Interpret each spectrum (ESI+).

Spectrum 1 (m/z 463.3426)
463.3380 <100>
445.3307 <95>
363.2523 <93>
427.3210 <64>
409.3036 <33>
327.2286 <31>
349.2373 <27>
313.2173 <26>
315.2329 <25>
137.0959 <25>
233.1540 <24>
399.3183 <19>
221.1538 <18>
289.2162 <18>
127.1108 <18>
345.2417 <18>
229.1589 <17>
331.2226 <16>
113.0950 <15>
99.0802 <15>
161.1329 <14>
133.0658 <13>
Unknown.

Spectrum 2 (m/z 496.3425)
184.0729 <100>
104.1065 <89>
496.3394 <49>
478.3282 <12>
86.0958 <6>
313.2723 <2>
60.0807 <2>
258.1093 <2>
C24H50NO7P, seen as [M+H]+: LPC 16:0. Class: lysophosphatidylcholine.
Annotated peaks: 496.3394 = precursor | 478.3282 = C24H49NO6P+ (loss of H2O) | 313.2723 = C19H37O3+ | 258.1093 = C8H21NO6P+ | 184.0729 = C5H15NO4P+ | 104.1065 = C5H14NO+ | 86.0958 = C5H12N+ | 60.0807 = C3H10N+

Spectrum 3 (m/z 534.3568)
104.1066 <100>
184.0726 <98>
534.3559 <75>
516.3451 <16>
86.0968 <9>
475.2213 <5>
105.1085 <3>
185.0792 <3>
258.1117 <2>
LPC 19:2, C27H52NO7P, [M+H]+; lysophosphatidylcholine by its class-specific fragments.
Annotated peaks: 534.3559 = precursor | 516.3451 = C27H51NO6P+ (loss of H2O) | 184.0726 = C5H15NO4P+ | 104.1066 = C5H14NO+ | 86.0968 = C5H12N+

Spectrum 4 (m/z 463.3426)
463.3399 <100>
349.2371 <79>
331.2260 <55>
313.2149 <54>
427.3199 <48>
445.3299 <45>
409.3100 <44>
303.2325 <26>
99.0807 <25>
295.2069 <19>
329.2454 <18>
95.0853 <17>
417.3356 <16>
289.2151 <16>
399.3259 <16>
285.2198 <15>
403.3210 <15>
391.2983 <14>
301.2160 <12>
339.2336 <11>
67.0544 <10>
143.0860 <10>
Composition C28H47O5+; not identified further. (p = 0.97).
Annotated peaks: 463.3399 = precursor | 445.3299 = C28H45O4+ (loss of H2O) | 427.3199 = C28H43O3+ (loss of 2 H2O) | 417.3356 = C27H45O3+ (loss of CH2O2) | 409.3100 = C28H41O2+ (loss of 3 H2O) | 403.3210 = C26H43O3+ (loss of C2H4O2) | 399.3259 = C27H43O2+ (loss of CH2O2 + H2O) | 391.2983 = C28H39O+ (loss of H8O4) | 349.2371 = C21H33O4+ | 331.2260 = C21H31O3+ | 303.2325 = C20H31O2+ | 301.2160 = C20H29O2+ | 289.2151 = C19H29O2+ | 143.0860 = C11H11+ | 99.0807 = C6H11O+ | 95.0853 = C7H11+ | 67.0544 = C5H7+

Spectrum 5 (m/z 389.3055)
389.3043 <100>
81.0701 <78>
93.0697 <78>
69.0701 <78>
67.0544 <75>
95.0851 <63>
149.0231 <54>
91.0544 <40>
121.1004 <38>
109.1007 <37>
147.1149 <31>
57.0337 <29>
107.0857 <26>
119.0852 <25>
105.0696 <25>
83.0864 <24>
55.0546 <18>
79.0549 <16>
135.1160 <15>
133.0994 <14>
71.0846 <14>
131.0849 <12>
Composition C25H41O3+; not identified further. (p = 1.00).
Annotated peaks: 389.3043 = precursor | 149.0231 = C8H5O3+ | 135.1160 = C10H15+ | 131.0849 = C10H11+ | 121.1004 = C9H13+ | 119.0852 = C9H11+ | 109.1007 = C8H13+ | 107.0857 = C8H11+ | 105.0696 = C8H9+ | 95.0851 = C7H11+ | 93.0697 = C7H9+ | 91.0544 = C7H7+ | 83.0864 = C6H11+ | 81.0701 = C6H9+ | 79.0549 = C6H7+ | 71.0846 = C5H11+ | 69.0701 = C5H9+ | 67.0544 = C5H7+ | 57.0337 = C3H5O+ | 55.0546 = C4H7+

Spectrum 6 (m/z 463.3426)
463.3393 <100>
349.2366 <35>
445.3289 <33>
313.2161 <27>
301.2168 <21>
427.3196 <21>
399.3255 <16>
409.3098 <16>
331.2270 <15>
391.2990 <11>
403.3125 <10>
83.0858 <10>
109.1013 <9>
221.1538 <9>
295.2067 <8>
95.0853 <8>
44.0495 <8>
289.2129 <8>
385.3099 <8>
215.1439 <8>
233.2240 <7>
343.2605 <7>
Composition C28H47O5+; not identified further. (p = 0.97).
Annotated peaks: 463.3393 = precursor | 427.3196 = C28H43O3+ (loss of 2 H2O) | 409.3098 = C28H41O2+ (loss of 3 H2O) | 399.3255 = C27H43O2+ (loss of CH2O2 + H2O) | 391.2990 = C28H39O+ (loss of H8O4) | 385.3099 = C26H41O2+ (loss of C2H6O3) | 349.2366 = C21H33O4+ | 331.2270 = C21H31O3+ | 301.2168 = C20H29O2+ | 221.1538 = C14H21O2+ | 109.1013 = C8H13+ | 95.0853 = C7H11+ | 83.0858 = C6H11+

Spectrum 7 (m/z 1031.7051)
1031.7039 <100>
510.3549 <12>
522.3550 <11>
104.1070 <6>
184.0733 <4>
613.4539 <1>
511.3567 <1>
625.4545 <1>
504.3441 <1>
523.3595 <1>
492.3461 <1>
Unassigned.

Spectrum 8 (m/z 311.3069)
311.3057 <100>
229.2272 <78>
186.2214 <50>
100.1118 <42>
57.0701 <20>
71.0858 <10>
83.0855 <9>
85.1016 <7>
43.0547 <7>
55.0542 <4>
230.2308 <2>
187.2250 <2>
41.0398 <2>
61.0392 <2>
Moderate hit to 1-cyclohexyl-3-dodecylurea, CCCCCCCCCCCCNC(=O)NC1CCCCC1; C19H38N2O as [M+H]+. The formula is firmer than the structure. Branching and double-bond position are not determined by this spectrum. (Organic acids and derivatives > Organic carbonic acids and derivatives).
Annotated peaks: 311.3057 = precursor | 229.2272 = C13H29N2O+ (loss of C6H10) | 186.2214 = C12H28N+ | 100.1118 = C6H14N+ | 85.1016 = C6H13+ | 83.0855 = C6H11+ | 71.0858 = C5H11+ | 57.0701 = C4H9+ | 55.0542 = C4H7+ | 43.0547 = C3H7+

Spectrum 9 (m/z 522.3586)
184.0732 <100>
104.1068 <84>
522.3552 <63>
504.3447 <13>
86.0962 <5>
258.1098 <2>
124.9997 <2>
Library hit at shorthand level: LPC 18:1 | C26H52NO7P | [M+H]+. (lysophosphatidylcholine).
Annotated peaks: 522.3552 = precursor | 504.3447 = C26H51NO6P+ (loss of H2O) | 258.1098 = C8H21NO6P+ | 184.0732 = C5H15NO4P+ | 104.1068 = C5H14NO+ | 86.0962 = C5H12N+

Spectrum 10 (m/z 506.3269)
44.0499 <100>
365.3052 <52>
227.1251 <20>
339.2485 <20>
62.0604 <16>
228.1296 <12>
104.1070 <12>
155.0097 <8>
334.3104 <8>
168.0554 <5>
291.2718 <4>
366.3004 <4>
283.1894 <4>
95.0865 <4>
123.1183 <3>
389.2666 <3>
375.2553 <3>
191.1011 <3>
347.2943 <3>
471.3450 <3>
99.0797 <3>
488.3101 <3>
Level 3: LPE 20:2 | C25H48NO7P | [M+H]+.
Annotated peaks: 366.3004 = C22H40NO3+ | 365.3052 = C23H41O3+ | 334.3104 = C22H40NO+ | 283.1894 = C16H27O4+ | 155.0097 = C3H8O5P+ | 62.0604 = C2H8NO+ | 44.0499 = C2H6N+

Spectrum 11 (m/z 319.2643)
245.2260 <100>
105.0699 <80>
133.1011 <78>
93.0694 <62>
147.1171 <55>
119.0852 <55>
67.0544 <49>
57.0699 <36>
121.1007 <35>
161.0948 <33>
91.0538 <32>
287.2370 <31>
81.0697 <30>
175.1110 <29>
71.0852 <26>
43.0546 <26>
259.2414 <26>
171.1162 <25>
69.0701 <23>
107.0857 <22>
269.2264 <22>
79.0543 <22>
Composition C21H35O2+; not identified further. (p = 0.99).
Annotated peaks: 287.2370 = C20H31O+ (loss of CH4O) | 269.2264 = C20H29+ (loss of CH6O2) | 259.2414 = C19H31+ (loss of C2H4O2) | 245.2260 = C18H29+ (loss of C3H6O2) | 175.1110 = C12H15O+ | 171.1162 = C13H15+ | 147.1171 = C11H15+ | 133.1011 = C10H13+ | 121.1007 = C9H13+ | 119.0852 = C9H11+ | 107.0857 = C8H11+ | 105.0699 = C8H9+ | 93.0694 = C7H9+ | 91.0538 = C7H7+ | 81.0697 = C6H9+ | 79.0543 = C6H7+ | 71.0852 = C5H11+ | 69.0701 = C5H9+ | 67.0544 = C5H7+ | 57.0699 = C4H9+ | 43.0546 = C3H7+

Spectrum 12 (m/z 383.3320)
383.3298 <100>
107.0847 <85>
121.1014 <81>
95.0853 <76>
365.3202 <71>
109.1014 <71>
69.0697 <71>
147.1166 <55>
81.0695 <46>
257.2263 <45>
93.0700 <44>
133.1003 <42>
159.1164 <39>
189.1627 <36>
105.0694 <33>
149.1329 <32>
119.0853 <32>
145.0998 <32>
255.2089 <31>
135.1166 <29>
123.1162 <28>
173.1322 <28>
Composition C27H43O+; not identified further. (p = 1.00).
Annotated peaks: 383.3298 = precursor | 365.3202 = C27H41+ (loss of H2O) | 257.2263 = C19H29+ | 189.1627 = C14H21+ | 173.1322 = C13H17+ | 159.1164 = C12H15+ | 149.1329 = C11H17+ | 147.1166 = C11H15+ | 135.1166 = C10H15+ | 133.1003 = C10H13+ | 123.1162 = C9H15+ | 121.1014 = C9H13+ | 119.0853 = C9H11+ | 109.1014 = C8H13+ | 107.0847 = C8H11+ | 105.0694 = C8H9+ | 95.0853 = C7H11+ | 93.0700 = C7H9+ | 81.0695 = C6H9+ | 69.0697 = C5H9+

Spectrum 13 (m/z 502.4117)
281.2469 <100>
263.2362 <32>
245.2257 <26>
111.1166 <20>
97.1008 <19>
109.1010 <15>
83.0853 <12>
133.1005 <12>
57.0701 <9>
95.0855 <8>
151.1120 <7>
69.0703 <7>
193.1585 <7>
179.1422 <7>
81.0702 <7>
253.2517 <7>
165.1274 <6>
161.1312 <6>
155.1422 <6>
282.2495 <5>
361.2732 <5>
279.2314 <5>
C28H56NO6+; most likely C28H52O6 as [M+NH4]+. No structure assigned. Likely class: Fatty Acyls. (p = 0.90).
Annotated peaks: 281.2469 = C18H33O2+ | 263.2362 = C18H31O+ | 253.2517 = C17H33O+ | 245.2257 = C18H29+ | 193.1585 = C13H21O+ | 179.1422 = C12H19O+ | 165.1274 = C11H17O+ | 155.1422 = C10H19O+ | 151.1120 = C10H15O+ | 133.1005 = C10H13+ | 111.1166 = C8H15+ | 109.1010 = C8H13+ | 97.1008 = C7H13+ | 95.0855 = C7H11+ | 83.0853 = C6H11+ | 81.0702 = C6H9+ | 69.0703 = C5H9+ | 57.0701 = C4H9+

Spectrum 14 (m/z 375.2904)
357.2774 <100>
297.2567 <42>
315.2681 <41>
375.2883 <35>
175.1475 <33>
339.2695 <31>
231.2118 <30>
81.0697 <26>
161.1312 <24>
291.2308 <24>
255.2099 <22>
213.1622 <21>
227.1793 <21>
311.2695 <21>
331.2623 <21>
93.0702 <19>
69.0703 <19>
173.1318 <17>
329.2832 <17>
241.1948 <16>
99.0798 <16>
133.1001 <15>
Composition C24H39O3+; not identified further. (p = 0.98).
Annotated peaks: 375.2883 = precursor | 357.2774 = C24H37O2+ (loss of H2O) | 331.2623 = C22H35O2+ (loss of C2H4O) | 329.2832 = C23H37O+ (loss of CH2O2) | 315.2681 = C22H35O+ (loss of C2H4O2) | 297.2567 = C22H33+ (loss of C2H6O3) | 291.2308 = C19H31O2+ (loss of C5H8O) | 255.2099 = C19H27+ | 241.1948 = C18H25+ | 227.1793 = C17H23+ | 175.1475 = C13H19+ | 173.1318 = C13H17+ | 133.1001 = C10H13+ | 99.0798 = C6H11O+ | 93.0702 = C7H9+ | 81.0697 = C6H9+ | 69.0703 = C5H9+

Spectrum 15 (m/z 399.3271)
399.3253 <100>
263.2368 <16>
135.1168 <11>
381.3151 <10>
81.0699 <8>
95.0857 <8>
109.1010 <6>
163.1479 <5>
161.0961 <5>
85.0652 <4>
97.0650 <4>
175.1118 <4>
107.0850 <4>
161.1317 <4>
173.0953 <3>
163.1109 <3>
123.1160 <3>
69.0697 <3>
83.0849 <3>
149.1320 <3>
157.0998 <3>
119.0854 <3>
Composition C27H43O2+; not identified further. Likely class: Steroids and steroid derivatives. (p = 1.00).
Chance of each structure for C27H42O2 [M+H]+: CC(C)C(O)CCC(C)C1CCC2C3C=CC4=CC(=O)CCC4(C)C3CCC12C, p=0.10 | CC(CCCC(C)(C)O)C1CCC2C3C=CC4=CC(O)=CCC4(C)C3CCC12C, p=0.05 | none of these, p=0.85
Annotated peaks: 399.3253 = precursor | 381.3151 = C27H41O+ (loss of H2O) | 263.2368 = C18H31O+ | 175.1118 = C12H15O+ | 173.0953 = C12H13O+ | 163.1479 = C12H19+ | 163.1109 = C11H15O+ | 161.1317 = C12H17+ | 161.0961 = C11H13O+ | 149.1320 = C11H17+ | 135.1168 = C10H15+ | 123.1160 = C9H15+ | 119.0854 = C9H11+ | 109.1010 = C8H13+ | 107.0850 = C8H11+ | 97.0650 = C6H9O+ | 95.0857 = C7H11+ | 85.0652 = C5H9O+ | 83.0849 = C6H11+ | 81.0699 = C6H9+ | 69.0697 = C5H9+

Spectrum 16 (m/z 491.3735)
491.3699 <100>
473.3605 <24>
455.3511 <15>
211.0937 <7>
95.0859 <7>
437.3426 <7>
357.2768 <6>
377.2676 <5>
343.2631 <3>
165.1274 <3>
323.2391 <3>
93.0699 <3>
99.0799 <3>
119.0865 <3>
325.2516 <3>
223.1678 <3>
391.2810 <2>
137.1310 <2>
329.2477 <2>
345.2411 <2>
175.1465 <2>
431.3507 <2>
Composition C30H51O5+; not identified further. (p = 0.97).
Annotated peaks: 491.3699 = precursor | 473.3605 = C30H49O4+ (loss of H2O) | 455.3511 = C30H47O3+ (loss of 2 H2O) | 431.3507 = C28H47O3+ (loss of C2H4O2) | 377.2676 = C23H37O4+ | 345.2411 = C22H33O3+ | 343.2631 = C23H35O2+ | 329.2477 = C22H33O2+ | 165.1274 = C11H17O+ | 99.0799 = C6H11O+ | 95.0859 = C7H11+ | 93.0699 = C7H9+

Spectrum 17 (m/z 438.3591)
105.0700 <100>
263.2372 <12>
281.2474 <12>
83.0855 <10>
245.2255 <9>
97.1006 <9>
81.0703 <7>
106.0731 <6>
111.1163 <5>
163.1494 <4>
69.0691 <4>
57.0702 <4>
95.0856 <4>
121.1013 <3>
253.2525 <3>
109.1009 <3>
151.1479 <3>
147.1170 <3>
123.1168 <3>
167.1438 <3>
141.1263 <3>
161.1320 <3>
C26H48NO4+; most likely C26H44O4 as [M+NH4]+. No structure assigned. (p = 0.92).
Chance of each structure for C26H44O4 [M+NH4]+: CCCCCCCCC(O)C(O)CCCCCCCC(=O)OCCc1ccccc1 (in silico), p=0.19 | none of these, p=0.81
Annotated peaks: 281.2474 = C18H33O2+ | 263.2372 = C18H31O+ | 245.2255 = C18H29+ | 111.1163 = C8H15+ | 105.0700 = C8H9+ | 97.1006 = C7H13+ | 83.0855 = C6H11+ | 81.0703 = C6H9+ | 69.0691 = C5H9+ | 57.0702 = C4H9+

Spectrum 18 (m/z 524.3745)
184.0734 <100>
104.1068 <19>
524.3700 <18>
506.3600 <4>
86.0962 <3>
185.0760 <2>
Composition C26H55NO7P+; not identified further. Likely class: Glycerophospholipids. (p = 1.00).
Annotated peaks: 524.3700 = precursor | 184.0734 = C5H15NO4P+ | 104.1068 = C5H14NO+

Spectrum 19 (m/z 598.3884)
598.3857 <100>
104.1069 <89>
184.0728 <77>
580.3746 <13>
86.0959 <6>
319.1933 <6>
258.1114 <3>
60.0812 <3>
Fragments are those of a lysophosphatidylcholine. Mass fits LPC 24:5, C32H56NO7P, as [M+H]+.
Annotated peaks: 598.3857 = precursor | 580.3746 = C32H55NO6P+ (loss of H2O) | 184.0728 = C5H15NO4P+ | 104.1069 = C5H14NO+ | 86.0959 = C5H12N+

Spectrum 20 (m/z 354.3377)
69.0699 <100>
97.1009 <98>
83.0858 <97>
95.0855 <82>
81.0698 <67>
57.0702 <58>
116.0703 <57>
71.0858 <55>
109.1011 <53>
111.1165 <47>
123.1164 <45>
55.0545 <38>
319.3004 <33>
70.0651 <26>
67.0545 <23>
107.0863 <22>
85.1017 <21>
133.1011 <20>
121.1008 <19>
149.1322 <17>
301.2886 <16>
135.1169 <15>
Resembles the [M+H]+ spectrum of FA 22:1 amide (m/z 338.3417); the precursor differs by +O. (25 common, 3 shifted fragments) Likely C22H43NO2, observed as [M+H]+. The scaffold is a hypothesis.
Annotated peaks: 149.1322 = C11H17+ | 135.1169 = C10H15+ | 123.1164 = C9H15+ | 121.1008 = C9H13+ | 116.0703 = C5H10NO2+ | 111.1165 = C8H15+ | 109.1011 = C8H13+ | 107.0863 = C8H11+ | 97.1009 = C7H13+ | 95.0855 = C7H11+ | 85.1017 = C6H13+ | 83.0858 = C6H11+ | 81.0698 = C6H9+ | 71.0858 = C5H11+ | 69.0699 = C5H9+ | 67.0545 = C5H7+ | 57.0702 = C4H9+ | 55.0545 = C4H7+

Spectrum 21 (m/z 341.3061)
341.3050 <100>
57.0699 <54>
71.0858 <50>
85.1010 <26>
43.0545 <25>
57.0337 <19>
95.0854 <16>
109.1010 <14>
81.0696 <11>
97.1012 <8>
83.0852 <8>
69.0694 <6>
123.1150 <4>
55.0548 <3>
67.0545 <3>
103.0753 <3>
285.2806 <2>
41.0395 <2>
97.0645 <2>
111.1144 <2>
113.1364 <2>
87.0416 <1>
Composition C21H41O3+; not identified further. Likely class: Glycerolipids. (p = 1.00).
Annotated peaks: 341.3050 = precursor | 109.1010 = C8H13+ | 103.0753 = C5H11O2+ | 97.1012 = C7H13+ | 95.0854 = C7H11+ | 85.1010 = C6H13+ | 83.0852 = C6H11+ | 81.0696 = C6H9+ | 71.0858 = C5H11+ | 69.0694 = C5H9+ | 67.0545 = C5H7+ | 57.0699 = C4H9+ | 57.0337 = C3H5O+ | 55.0548 = C4H7+ | 43.0545 = C3H7+

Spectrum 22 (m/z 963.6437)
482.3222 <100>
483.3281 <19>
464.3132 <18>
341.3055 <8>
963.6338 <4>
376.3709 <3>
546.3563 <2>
Composition C46H97N2O14P2+; not identified further. Likely class: Glycerophospholipids. (p = 0.95).
Annotated peaks: 963.6338 = precursor | 482.3222 = C23H49NO7P+ | 464.3132 = C23H47NO6P+ | 341.3055 = C21H41O3+

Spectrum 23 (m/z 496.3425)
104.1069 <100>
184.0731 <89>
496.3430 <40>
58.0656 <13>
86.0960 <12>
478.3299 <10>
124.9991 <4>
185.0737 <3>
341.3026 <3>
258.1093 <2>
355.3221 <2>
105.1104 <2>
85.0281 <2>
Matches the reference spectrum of LPC 16:0: C24H51NO7P, ion [M]+. Compound class: lysophosphatidylcholine.
Annotated peaks: 496.3430 = precursor | 478.3299 = C24H49NO6P+ (loss of H2O) | 258.1093 = C8H21NO6P+ | 184.0731 = C5H15NO4P+ | 104.1069 = C5H14NO+ | 86.0960 = C5H12N+

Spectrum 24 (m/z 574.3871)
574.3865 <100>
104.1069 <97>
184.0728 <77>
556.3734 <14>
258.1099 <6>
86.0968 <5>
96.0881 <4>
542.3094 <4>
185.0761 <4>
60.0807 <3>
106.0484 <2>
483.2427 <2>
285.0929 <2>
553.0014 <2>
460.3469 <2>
Lipid: LPC 22:3 (C30H56NO7P, [M+H]+). Double-bond position and branching are not determined.
Annotated peaks: 574.3865 = precursor | 556.3734 = C30H55NO6P+ (loss of H2O) | 258.1099 = C8H21NO6P+ | 184.0728 = C5H15NO4P+ | 104.1069 = C5H14NO+ | 86.0968 = C5H12N+

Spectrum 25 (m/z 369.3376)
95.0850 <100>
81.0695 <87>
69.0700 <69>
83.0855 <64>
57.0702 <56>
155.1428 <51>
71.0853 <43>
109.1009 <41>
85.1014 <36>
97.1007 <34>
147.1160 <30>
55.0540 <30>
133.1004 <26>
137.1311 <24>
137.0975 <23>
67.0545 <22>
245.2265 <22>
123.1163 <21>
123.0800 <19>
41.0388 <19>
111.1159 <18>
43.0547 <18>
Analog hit: FA 22:1 | [M+H]+ | delta +30.0106 | +CH2O. (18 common, 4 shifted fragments) So [M+H]+ of C23H44O3. The link is tentative.
Annotated peaks: 155.1428 = C10H19O+ | 123.1163 = C9H15+ | 123.0800 = C8H11O+ | 111.1159 = C8H15+ | 109.1009 = C8H13+ | 97.1007 = C7H13+ | 95.0850 = C7H11+ | 85.1014 = C6H13+ | 83.0855 = C6H11+ | 81.0695 = C6H9+ | 71.0853 = C5H11+ | 69.0700 = C5H9+ | 67.0545 = C5H7+ | 57.0702 = C4H9+ | 55.0540 = C4H7+

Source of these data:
Organism or sample type: Homo sapiens
Instrument: 6545 Q-TOF LC/MS
Dose: 25 uL injection
Dataset: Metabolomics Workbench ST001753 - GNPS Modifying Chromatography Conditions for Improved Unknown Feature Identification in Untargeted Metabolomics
Keywords: GNPS
MassIVE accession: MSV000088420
